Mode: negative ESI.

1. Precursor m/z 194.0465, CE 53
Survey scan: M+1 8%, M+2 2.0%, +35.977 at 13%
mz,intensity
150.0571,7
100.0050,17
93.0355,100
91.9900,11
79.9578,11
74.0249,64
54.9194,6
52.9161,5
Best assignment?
Peaks explained: 150.0571 C8H8NO2-, 100.0050 C3H2NO3-, 93.0355 C6H5O-, 74.0249 C2H4NO2-. 4-Hydroxyhippuric acid, O=C(O)CNC(=O)c1ccc(O)cc1; C9H9NO4, [M-H]-. No standard was run. Likely class: Carboxylic acids and derivatives. Retention time: 199 s.
Ranked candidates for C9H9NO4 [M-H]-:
- 4-Hydroxyhippuric acid, O=C(O)CNC(=O)c1ccc(O)cc1, p=0.93
- none of these, p=0.07

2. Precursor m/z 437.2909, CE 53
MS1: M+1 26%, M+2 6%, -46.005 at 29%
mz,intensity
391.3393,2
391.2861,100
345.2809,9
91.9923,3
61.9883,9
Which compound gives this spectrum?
Assigned ions: 391.2861 C24H39O4-, 345.2809 C23H37O2-. The ion is C25H41O6-. Likely class: Steroids and steroid derivatives. Retention time: 78 s.

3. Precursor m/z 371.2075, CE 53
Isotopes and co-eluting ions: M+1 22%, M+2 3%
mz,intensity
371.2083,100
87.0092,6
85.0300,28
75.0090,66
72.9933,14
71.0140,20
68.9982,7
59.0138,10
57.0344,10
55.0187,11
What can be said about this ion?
Main product ions: 85.0300 C4H5O2-, 75.0090 C2H3O3-, 72.9933 C2HO3-, 71.0140 C3H3O2-. Best ion formula, uncertain: C19H31O7-. Retention time: 94 s.

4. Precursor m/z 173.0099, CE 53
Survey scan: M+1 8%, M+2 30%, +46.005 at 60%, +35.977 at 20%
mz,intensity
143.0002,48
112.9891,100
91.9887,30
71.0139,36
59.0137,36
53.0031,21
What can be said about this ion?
Assigned ions: 112.9891 C4HO4-, 71.0139 C3H3O2-. The ion is C6H5O6-. Retention time: 466 s.

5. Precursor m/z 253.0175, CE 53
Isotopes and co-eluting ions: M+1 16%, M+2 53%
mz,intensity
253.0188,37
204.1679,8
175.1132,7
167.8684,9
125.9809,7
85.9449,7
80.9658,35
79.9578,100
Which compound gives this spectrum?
Ion C11H9O5S-, likely [M-H]- of C11H10O5S; structure open. Retention time: 117 s.
Ranked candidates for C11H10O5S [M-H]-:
- menadione sulfonic acid, CC1(S(=O)(=O)O)CC(=O)c2ccccc2C1=O, p=0.46
- 1-hydroxy-2-methyl-4-oxonaphthalene-1-sulfonic acid, CC1=CC(=O)c2ccccc2C1(O)S(=O)(=O)O, p=0.04
- none of these, p=0.50

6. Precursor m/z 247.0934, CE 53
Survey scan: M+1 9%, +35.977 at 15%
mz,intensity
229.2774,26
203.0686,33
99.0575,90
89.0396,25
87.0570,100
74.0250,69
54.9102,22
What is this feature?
Main product ions: 87.0570 C3H7N2O-, 74.0250 C2H4NO2-. Ion C9H15N2O6-, likely [M-H]- of C9H16N2O6; structure open. Likely class: Carboxylic acids and derivatives. Retention time: 371 s.
Ranked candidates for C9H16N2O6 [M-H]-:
- CC(=O)NC(C(=O)NC(CO)C(=O)O)C(C)O (in silico), p=0.10
- CC(O)CC(=O)NCC(=O)NC(CO)C(=O)O (in silico), p=0.03
- none of these, p=0.87

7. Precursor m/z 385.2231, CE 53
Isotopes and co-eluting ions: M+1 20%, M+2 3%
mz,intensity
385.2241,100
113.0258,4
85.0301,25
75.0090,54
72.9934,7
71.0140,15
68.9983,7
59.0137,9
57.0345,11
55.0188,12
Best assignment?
Assigned ions: 85.0301 C4H5O2-, 75.0090 C2H3O3-. Best ion formula, uncertain: C20H33O7-. Retention time: 94 s.

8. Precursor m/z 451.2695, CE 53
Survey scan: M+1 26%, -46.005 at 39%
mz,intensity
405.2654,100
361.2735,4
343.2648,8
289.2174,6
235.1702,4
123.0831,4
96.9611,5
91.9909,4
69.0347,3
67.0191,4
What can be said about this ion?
Assigned ions: 405.2654 C24H37O5-, 343.2648 C23H35O2-. Neutral formula C24H38O5 ([M+HCOO]-); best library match 3-Dehydrocholic acid, SMILES CC(CCC(=O)O)C1CCC2C3C(O)CC4CC(=O)CCC4(C)C3CC(O)C12C. The isomer 7-Ketodeoxycholic acid (CC(CCC(=O)O)C1CCC2C3C(=O)CC4CC(O)CCC4(C)C3CC(O)C12C) fits about as well. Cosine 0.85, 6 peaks. Retention time: 88 s.

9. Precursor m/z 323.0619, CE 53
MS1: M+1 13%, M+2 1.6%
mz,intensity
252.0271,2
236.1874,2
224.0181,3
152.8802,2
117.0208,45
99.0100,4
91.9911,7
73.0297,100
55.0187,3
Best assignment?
The ion is C11H15O11-. This ion alone may not settle the call. Retention time: 121 s.

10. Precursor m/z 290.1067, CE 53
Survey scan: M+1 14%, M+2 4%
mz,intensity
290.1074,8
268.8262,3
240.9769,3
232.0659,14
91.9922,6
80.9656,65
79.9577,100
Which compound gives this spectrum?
Assigned ions: 232.0659 C9H14NO4S-, 80.9656 HO3S-. The ion is C12H20NO5S-. Retention time: 160 s.

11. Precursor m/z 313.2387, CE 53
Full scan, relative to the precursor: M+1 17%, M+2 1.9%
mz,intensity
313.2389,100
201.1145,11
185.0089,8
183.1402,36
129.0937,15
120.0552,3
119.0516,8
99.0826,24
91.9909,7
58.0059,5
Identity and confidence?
Fragments: 183.1402 C11H19O2-, 99.0826 C6H11O-. The ion is C18H33O4-. Likely class: Fatty Acyls. Retention time: 57 s.

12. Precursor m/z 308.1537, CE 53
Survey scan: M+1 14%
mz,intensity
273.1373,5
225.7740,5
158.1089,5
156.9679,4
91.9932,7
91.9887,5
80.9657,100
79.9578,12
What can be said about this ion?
Ion C13H26NO5S-, likely [M-H]- of C13H27NO5S; structure open. Retention time: 202 s.

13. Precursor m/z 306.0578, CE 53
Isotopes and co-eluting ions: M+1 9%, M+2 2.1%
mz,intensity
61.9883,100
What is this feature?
Formula only (level 4): ion C9H12N3O9-; adduct uncertain. Retention time: 296 s.

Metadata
Acquired on: Thermo Q Exactive Orbitrap
Study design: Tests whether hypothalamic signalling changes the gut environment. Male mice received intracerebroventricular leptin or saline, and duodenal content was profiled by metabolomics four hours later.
Run type: pooled QC
This injection: treatment group: Quality Control; material: Duodenum; chromatography: HILIC; Merck SeQuant ZIC-HILIC (150 x 2.1 mm, 5 µm); sample source: Quality Control
Title: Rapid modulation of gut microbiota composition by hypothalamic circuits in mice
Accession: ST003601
